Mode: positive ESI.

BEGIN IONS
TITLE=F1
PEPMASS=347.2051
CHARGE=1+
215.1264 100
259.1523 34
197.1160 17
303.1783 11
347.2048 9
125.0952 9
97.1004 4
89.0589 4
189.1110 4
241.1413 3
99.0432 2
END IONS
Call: Ion C17H31O7+, likely [M+H]+ of C17H30O7; structure open. (p = 0.87). Elutes at 328 s.
Candidates, with the chance of each: 1,4,7,10,13-pentaoxacyclodocosane-14,22-dione, O=C1CCCCCCCC(=O)OCCOCCOCCOCCO1 as [M+H]+ 0.48; bis[2-(2-hydroxyethoxy)ethyl] nonanedioate, O=C(CCCCCCCC(=O)OCCOCCO)OCCOCCO as [M+H-H2O]+ 0.10; none of these 0.42
Peak formulas, by exact mass: 347.2048 = precursor; 303.1783 = C15H27O6+; 259.1523 = C13H23O5+; 215.1264 = C11H19O4+; 197.1160 = C11H17O3+; 125.0952 = C8H13O+; 97.1004 = C7H13+; 89.0589 = C4H9O2+

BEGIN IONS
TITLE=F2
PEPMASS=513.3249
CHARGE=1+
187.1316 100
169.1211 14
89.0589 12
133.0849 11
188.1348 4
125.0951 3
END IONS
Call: The ion is C24H49O11+. Class: Fatty Acyls. (p = 0.95). Elutes at 333 s.
Peak formulas, by exact mass: 187.1316 = C10H19O3+; 169.1211 = C10H17O2+; 89.0589 = C4H9O2+

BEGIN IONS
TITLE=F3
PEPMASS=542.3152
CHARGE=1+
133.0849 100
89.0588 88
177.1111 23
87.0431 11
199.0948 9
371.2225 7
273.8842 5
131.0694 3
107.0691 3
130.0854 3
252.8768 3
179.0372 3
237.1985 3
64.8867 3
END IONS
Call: Ion C24H48NO12+, likely [M+NH4]+ of C24H44O12; structure open. (p = 0.96). Elutes at 334 s.
Peak formulas, by exact mass: 199.0948 = C10H15O4+; 177.1111 = C8H17O4+; 89.0588 = C4H9O2+; 87.0431 = C4H7O2+

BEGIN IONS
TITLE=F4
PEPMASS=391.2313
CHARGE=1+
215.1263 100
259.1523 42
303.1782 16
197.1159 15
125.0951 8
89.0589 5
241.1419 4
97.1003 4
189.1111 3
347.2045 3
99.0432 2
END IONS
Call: Ion C19H35O8+, likely [M+H]+ of C19H34O8; structure open. (p = 0.80). Elutes at 337 s.
Candidates for C19H34O8 [M+H]+, with the chance of each: O=C1CCCCCCCC(=O)OCCOCCOCCOCCOCCO1 (in silico) 0.19; none of these 0.81
Peak formulas, by exact mass: 303.1782 = C15H27O6+; 259.1523 = C13H23O5+; 241.1419 = C13H21O4+; 215.1263 = C11H19O4+; 197.1159 = C11H17O3+; 125.0951 = C8H13O+; 89.0589 = C4H9O2+

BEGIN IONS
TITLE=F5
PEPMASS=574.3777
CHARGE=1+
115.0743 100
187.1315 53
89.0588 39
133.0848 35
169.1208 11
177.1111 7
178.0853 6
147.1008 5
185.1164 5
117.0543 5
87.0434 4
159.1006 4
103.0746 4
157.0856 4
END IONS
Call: Ion C26H56NO12+, likely [M+NH4]+ of C26H52O12; structure open. (p = 0.95). Elutes at 340 s.
Candidates for C26H52O12 [M+NH4]+, with the chance of each: CCCC(=O)OCCOCCOCCOCCOCCOCCOCCOCCOCCOCCOCC 0.07; CCCCCC(=O)OCCOCCOCCOCCOCCOCCOCCOCCOCCOCCO 0.03; none of these 0.90
Peak formulas, by exact mass: 187.1315 = C10H19O3+; 185.1164 = C10H17O3+; 178.0853 = C10H12NO2+; 177.1111 = C8H17O4+; 169.1208 = C10H17O2+; 159.1006 = C8H15O3+; 147.1008 = C7H15O3+; 117.0543 = C5H9O3+; 115.0743 = C6H11O2+; 103.0746 = C5H11O2+; 89.0588 = C4H9O2+; 87.0434 = C4H7O2+

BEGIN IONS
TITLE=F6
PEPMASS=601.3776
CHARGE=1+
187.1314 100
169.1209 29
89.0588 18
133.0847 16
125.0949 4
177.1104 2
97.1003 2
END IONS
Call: The ion is C28H57O13+. Another ion of the same compound would help confirm this. (p = 0.96). Elutes at 345 s.
Peak formulas, by exact mass: 187.1314 = C10H19O3+; 169.1209 = C10H17O2+; 125.0949 = C8H13O+; 89.0588 = C4H9O2+

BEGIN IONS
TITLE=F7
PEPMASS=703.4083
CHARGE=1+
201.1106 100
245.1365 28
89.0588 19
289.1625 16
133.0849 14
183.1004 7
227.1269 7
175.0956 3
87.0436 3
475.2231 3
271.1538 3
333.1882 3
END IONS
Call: The ion is C32H63O16+. (p = 0.93). Elutes at 348 s.
Peak formulas, by exact mass: 289.1625 = C14H25O6+; 245.1365 = C12H21O5+; 227.1269 = C12H19O4+; 201.1106 = C10H17O4+; 183.1004 = C10H15O3+; 89.0588 = C4H9O2+

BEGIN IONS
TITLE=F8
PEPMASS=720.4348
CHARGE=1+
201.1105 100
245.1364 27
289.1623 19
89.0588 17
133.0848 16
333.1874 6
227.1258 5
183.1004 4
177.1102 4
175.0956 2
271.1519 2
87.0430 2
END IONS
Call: Ion C32H66NO16+, likely [M+NH4]+ of C32H62O16; structure open. (p = 0.91). Elutes at 348 s.
Candidates for C32H62O16 [M+NH4]+, with the chance of each: O=C(CCCCCCC(=O)OCCOCCOCCOCCOCCOCCO)OCCOCCOCCOCCOCCOCCO (in silico) 0.08; O=C(O)CCCCCCC(=O)OCCOCCOCCOCCOCCOCCOCCOCCOCCOCCOCCOCCO (in silico) 0.08; none of these 0.84
Peak formulas, by exact mass: 333.1874 = C16H29O7+; 289.1623 = C14H25O6+; 245.1364 = C12H21O5+; 227.1258 = C12H19O4+; 201.1105 = C10H17O4+; 183.1004 = C10H15O3+; 89.0588 = C4H9O2+

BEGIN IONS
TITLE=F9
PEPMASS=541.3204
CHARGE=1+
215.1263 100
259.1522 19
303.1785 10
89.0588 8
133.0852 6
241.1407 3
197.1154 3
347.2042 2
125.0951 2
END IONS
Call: Ion C25H49O12+, likely [M+H]+ of C25H48O12; structure open. (p = 0.95). Elutes at 355 s.
Candidates for C25H48O12 [M+H]+, with the chance of each: O=C(CCCCCCCC(=O)OCCOCCOCCOCCO)OCCOCCOCCOCCO (in silico) 0.09; O=C(O)CCCCCCCC(=O)OCCOCCOCCOCCOCCOCCOCCOCCO (in silico) 0.07; none of these 0.84
Peak formulas, by exact mass: 303.1785 = C15H27O6+; 259.1522 = C13H23O5+; 215.1263 = C11H19O4+; 89.0588 = C4H9O2+

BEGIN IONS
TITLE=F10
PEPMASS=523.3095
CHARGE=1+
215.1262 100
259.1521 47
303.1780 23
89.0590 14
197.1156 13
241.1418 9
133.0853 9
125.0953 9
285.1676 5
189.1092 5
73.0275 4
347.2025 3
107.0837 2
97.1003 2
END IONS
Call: The ion is C25H47O11+. Another ion of the same compound would help confirm this. (p = 0.93). Elutes at 356 s.
Peak formulas, by exact mass: 303.1780 = C15H27O6+; 285.1676 = C15H25O5+; 259.1521 = C13H23O5+; 241.1418 = C13H21O4+; 215.1262 = C11H19O4+; 197.1156 = C11H17O3+; 125.0953 = C8H13O+; 89.0590 = C4H9O2+

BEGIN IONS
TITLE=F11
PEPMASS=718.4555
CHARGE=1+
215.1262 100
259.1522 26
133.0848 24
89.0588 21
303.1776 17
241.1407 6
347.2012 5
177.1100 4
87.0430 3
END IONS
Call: Ion C33H68NO15+, likely [M+NH4]+ of C33H64O15; structure open. (p = 0.93). Elutes at 371 s.
Peak formulas, by exact mass: 303.1776 = C15H27O6+; 259.1522 = C13H23O5+; 241.1407 = C13H21O4+; 215.1262 = C11H19O4+; 177.1100 = C8H17O4+; 89.0588 = C4H9O2+

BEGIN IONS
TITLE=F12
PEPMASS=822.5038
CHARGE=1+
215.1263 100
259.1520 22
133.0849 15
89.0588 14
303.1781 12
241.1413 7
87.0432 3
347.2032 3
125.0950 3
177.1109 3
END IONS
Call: Ion C37H76NO18+, likely [M+NH4]+ of C37H72O18; structure open. (p = 0.95). Elutes at 381 s.
Candidates for C37H72O18 [M+NH4]+, with the chance of each: O=C(O)CCCCCCCC(=O)OCCOCCOCCOCCOCCOCCOCCOCCOCCOCCOCCOCCOCCOCCO (in silico) 0.17; none of these 0.83
Peak formulas, by exact mass: 303.1781 = C15H27O6+; 259.1520 = C13H23O5+; 241.1413 = C13H21O4+; 215.1263 = C11H19O4+; 89.0588 = C4H9O2+

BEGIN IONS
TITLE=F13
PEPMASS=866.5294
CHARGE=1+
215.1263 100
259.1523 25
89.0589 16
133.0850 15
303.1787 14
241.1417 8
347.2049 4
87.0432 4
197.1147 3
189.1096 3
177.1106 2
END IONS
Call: Ion C39H80NO19+, likely [M+NH4]+ of C39H76O19; structure open. (p = 0.96). Elutes at 384 s.
Candidates for C39H76O19 [M+NH4]+, with the chance of each: O=C(O)CCCCCCCC(=O)OCCOCCOCCOCCOCCOCCOCCOCCOCCOCCOCCOCCOCCOCCOCCO (in silico) 0.20; none of these 0.80
Peak formulas, by exact mass: 303.1787 = C15H27O6+; 259.1523 = C13H23O5+; 241.1417 = C13H21O4+; 215.1263 = C11H19O4+; 89.0589 = C4H9O2+

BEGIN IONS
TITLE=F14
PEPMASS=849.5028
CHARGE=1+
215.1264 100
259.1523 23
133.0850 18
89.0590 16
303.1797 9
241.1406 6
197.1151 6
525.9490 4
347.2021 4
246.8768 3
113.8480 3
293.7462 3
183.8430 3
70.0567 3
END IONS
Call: The ion is C39H77O19+. Another ion of the same compound would help confirm this. (p = 0.93). Elutes at 385 s.
Peak formulas, by exact mass: 259.1523 = C13H23O5+; 241.1406 = C13H21O4+; 215.1264 = C11H19O4+; 197.1151 = C11H17O3+; 89.0590 = C4H9O2+

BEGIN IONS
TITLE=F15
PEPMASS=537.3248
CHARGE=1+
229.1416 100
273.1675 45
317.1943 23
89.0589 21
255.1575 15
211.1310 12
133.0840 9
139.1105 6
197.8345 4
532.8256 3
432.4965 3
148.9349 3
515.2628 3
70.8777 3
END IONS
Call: The ion is C26H49O11+. Another ion of the same compound would help confirm this. (p = 0.96). Elutes at 386 s.
Peak formulas, by exact mass: 317.1943 = C16H29O6+; 273.1675 = C14H25O5+; 255.1575 = C14H23O4+; 229.1416 = C12H21O4+; 211.1310 = C12H19O3+; 139.1105 = C9H15O+; 89.0589 = C4H9O2+

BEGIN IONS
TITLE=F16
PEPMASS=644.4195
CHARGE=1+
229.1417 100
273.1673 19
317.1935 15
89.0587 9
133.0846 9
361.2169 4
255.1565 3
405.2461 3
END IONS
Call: Ion C30H62NO13+, likely [M+NH4]+ of C30H58O13; structure open. (p = 0.97). Elutes at 390 s.
Peak formulas, by exact mass: 317.1935 = C16H29O6+; 273.1673 = C14H25O5+; 229.1417 = C12H21O4+; 89.0587 = C4H9O2+

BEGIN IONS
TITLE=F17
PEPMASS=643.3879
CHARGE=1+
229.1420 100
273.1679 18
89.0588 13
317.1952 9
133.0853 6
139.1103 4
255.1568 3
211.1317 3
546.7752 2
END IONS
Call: The ion is C30H59O14+. (p = 0.99). Elutes at 393 s.
Peak formulas, by exact mass: 273.1679 = C14H25O5+; 229.1420 = C12H21O4+; 139.1103 = C9H15O+; 89.0588 = C4H9O2+

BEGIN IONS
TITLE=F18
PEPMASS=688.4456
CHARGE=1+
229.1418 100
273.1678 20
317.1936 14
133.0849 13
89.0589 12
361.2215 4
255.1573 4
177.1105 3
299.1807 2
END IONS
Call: Ion C32H66NO14+, likely [M+NH4]+ of C32H62O14; structure open. Class: Fatty Acyls. (p = 0.99). Elutes at 395 s.
Peak formulas, by exact mass: 317.1936 = C16H29O6+; 273.1678 = C14H25O5+; 229.1418 = C12H21O4+; 89.0589 = C4H9O2+

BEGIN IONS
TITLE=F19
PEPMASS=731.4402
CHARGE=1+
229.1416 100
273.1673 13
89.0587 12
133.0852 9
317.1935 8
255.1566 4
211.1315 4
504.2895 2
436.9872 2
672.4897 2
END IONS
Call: The ion is C34H67O16+. Another ion of the same compound would help confirm this. (p = 0.94). Elutes at 400 s.
Peak formulas, by exact mass: 317.1935 = C16H29O6+; 273.1673 = C14H25O5+; 255.1566 = C14H23O4+; 229.1416 = C12H21O4+; 89.0587 = C4H9O2+

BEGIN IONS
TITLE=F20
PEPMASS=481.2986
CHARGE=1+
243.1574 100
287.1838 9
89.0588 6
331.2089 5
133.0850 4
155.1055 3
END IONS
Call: Tentative composition C23H45O10+. Another ion of the same compound would help confirm this. (p = 0.73). Elutes at 410 s.
Peak formulas, by exact mass: 331.2089 = C17H31O6+; 287.1838 = C15H27O5+; 243.1574 = C13H23O4+; 89.0588 = C4H9O2+

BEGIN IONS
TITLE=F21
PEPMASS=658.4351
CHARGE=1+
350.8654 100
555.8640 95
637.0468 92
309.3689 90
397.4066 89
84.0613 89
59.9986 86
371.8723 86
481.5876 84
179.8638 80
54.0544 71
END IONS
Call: Not annotated. Elutes at 422 s.

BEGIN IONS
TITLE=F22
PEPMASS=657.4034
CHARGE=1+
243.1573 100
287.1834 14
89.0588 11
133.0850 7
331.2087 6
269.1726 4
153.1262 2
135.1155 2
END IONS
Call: The ion is C31H61O14+. Another ion of the same compound would help confirm this. (p = 0.94). Elutes at 423 s.
Peak formulas, by exact mass: 331.2087 = C17H31O6+; 287.1834 = C15H27O5+; 243.1573 = C13H23O4+; 89.0588 = C4H9O2+

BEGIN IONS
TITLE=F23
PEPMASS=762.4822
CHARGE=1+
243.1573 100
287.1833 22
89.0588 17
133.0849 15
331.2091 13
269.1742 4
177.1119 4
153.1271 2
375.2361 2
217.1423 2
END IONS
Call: Ion C35H72NO16+, likely [M+NH4]+ of C35H68O16; structure open. (p = 0.94). Elutes at 429 s.
Candidates for C35H68O16 [M+NH4]+, with the chance of each: O=C(O)CCCCCCCCCC(=O)OCCOCCOCCOCCOCCOCCOCCOCCOCCOCCOCCOCCO (in silico) 0.19; none of these 0.81
Peak formulas, by exact mass: 331.2091 = C17H31O6+; 287.1833 = C15H27O5+; 243.1573 = C13H23O4+; 89.0588 = C4H9O2+

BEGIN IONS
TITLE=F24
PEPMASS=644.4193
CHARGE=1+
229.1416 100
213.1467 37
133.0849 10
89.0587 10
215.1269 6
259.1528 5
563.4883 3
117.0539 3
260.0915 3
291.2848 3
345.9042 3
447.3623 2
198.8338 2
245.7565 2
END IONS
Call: Ion C30H62NO13+, likely [M+NH4]+ of C30H58O13; structure open. (p = 0.93). Elutes at 432 s.
Peak formulas, by exact mass: 259.1528 = C13H23O5+; 229.1416 = C12H21O4+; 215.1269 = C11H19O4+; 213.1467 = C12H21O3+; 89.0587 = C4H9O2+

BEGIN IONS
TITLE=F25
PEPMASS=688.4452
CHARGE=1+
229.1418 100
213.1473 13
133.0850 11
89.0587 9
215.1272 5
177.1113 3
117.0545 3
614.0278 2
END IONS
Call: Ion C32H66NO14+, likely [M+NH4]+ of C32H62O14; structure open. (p = 0.93). Elutes at 435 s.
Peak formulas, by exact mass: 229.1418 = C12H21O4+; 213.1473 = C12H21O3+; 89.0587 = C4H9O2+

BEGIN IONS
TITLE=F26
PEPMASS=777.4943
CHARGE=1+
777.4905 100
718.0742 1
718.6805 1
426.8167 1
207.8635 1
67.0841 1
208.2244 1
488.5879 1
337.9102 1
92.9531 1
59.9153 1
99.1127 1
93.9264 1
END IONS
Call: No annotation. Elutes at 499 s.

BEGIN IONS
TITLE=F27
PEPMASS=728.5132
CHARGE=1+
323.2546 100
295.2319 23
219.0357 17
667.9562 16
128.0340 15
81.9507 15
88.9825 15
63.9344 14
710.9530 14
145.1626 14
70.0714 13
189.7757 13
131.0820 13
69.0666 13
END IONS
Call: Unknown. Elutes at 501 s.

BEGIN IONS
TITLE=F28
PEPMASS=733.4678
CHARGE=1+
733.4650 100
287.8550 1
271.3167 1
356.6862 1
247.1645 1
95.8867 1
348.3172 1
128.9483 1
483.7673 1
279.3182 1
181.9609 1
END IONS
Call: Unassigned. Elutes at 518 s.

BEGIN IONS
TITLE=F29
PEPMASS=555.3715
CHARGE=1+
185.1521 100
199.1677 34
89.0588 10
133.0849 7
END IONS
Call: The ion is C27H55O11+. Class: Fatty Acyls. (p = 0.99). Elutes at 523 s.
Peak formulas, by exact mass: 199.1677 = C12H23O2+; 185.1521 = C11H21O2+; 89.0588 = C4H9O2+

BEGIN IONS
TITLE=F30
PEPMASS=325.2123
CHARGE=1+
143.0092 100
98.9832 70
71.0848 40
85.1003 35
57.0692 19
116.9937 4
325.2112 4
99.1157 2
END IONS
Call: Ion C15H34O5P+, likely [M+H]+ of C15H33O5P; structure open. Class: Organic phosphoric acids and derivatives. (p = 0.97). Elutes at 530 s.
Candidates for C15H33O5P [M+H]+, with the chance of each: 2-hydroxyethyl tridecyl hydrogen phosphate, CCCCCCCCCCCCCOP(=O)(O)OCCO 0.19; 2-tridecoxyethyl dihydrogen phosphate, CCCCCCCCCCCCCOCCOP(=O)(O)O 0.06; none of these 0.75
Peak formulas, by exact mass: 325.2112 = precursor; 143.0092 = C2H8O5P+; 98.9832 = H4O4P+; 85.1003 = C6H13+; 71.0848 = C5H11+; 57.0692 = C4H9+

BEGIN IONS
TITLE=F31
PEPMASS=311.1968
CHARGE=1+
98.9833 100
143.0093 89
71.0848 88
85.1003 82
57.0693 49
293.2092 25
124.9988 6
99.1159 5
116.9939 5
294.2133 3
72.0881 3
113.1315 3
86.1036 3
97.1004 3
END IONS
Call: Ion C14H32O5P+, likely [M+H]+ of C14H31O5P; structure open. Class: Organic phosphoric acids and derivatives. (p = 0.92). Elutes at 538 s.
Peak formulas, by exact mass: 143.0093 = C2H8O5P+; 124.9988 = C2H6O4P+; 99.1159 = C7H15+; 98.9833 = H4O4P+; 85.1003 = C6H13+; 71.0848 = C5H11+; 57.0693 = C4H9+

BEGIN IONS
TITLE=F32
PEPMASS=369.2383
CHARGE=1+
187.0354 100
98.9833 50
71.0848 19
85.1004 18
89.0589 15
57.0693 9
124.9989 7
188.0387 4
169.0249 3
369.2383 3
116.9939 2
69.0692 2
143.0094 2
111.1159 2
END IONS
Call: Ion C17H38O6P+, likely [M+H]+ of C17H37O6P; structure open. Class: Organic phosphoric acids and derivatives. (p = 0.93). Elutes at 542 s.
Candidates for C17H37O6P [M+H]+, with the chance of each: 2-(2-tridecoxyethoxy)ethyl dihydrogen phosphate, CCCCCCCCCCCCCOCCOCCOP(=O)(O)O 0.23; 2-[2-(11-methyldodecoxy)ethoxy]ethyl dihydrogen phosphate, CC(C)CCCCCCCCCCOCCOCCOP(=O)(O)O 0.13; none of these 0.64
Peak formulas, by exact mass: 369.2383 = precursor; 187.0354 = C4H12O6P+; 124.9989 = C2H6O4P+; 98.9833 = H4O4P+; 89.0589 = C4H9O2+; 85.1004 = C6H13+; 71.0848 = C5H11+; 57.0693 = C4H9+

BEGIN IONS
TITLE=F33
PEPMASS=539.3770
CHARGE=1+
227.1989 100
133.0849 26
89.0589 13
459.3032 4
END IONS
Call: Ion C27H55O10+, likely [M+H]+ of C27H54O10; structure open. Class: Glycerolipids. (p = 0.76). Elutes at 570 s.
Peak formulas, by exact mass: 227.1989 = C14H27O2+; 89.0589 = C4H9O2+

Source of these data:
Source given for the study: environmental samples
Mass spectrometer: LTQ Orbitrap Elite
Study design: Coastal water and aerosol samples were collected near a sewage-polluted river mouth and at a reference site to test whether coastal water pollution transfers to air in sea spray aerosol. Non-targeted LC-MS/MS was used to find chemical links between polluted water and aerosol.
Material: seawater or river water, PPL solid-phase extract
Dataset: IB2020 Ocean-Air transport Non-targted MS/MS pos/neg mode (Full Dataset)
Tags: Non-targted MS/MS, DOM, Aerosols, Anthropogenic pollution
